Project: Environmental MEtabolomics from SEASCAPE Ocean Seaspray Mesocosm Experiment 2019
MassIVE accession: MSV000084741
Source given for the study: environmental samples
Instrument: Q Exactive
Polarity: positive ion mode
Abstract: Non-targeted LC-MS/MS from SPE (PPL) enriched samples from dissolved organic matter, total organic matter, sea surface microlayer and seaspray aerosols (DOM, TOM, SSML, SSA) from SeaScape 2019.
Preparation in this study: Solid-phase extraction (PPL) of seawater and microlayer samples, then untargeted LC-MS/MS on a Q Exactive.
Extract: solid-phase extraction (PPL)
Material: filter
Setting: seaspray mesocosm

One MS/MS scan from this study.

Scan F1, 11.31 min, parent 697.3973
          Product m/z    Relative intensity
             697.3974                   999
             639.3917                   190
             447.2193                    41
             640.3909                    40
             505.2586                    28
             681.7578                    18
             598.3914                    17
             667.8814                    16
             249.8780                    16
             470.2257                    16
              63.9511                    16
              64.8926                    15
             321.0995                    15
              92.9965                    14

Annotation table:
F1 (697.3973): Likely formula C31H62O15 ([M+Na]+, ion C31H62NaO15+). Another ion of the same compound would help confirm this. (p = 0.92).
Assigned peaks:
- m/z 447.2193 C19H36NaO10+
- m/z 639.3917 C29H60NaO13+ loss of C2H2O2
- m/z 697.3974 precursor
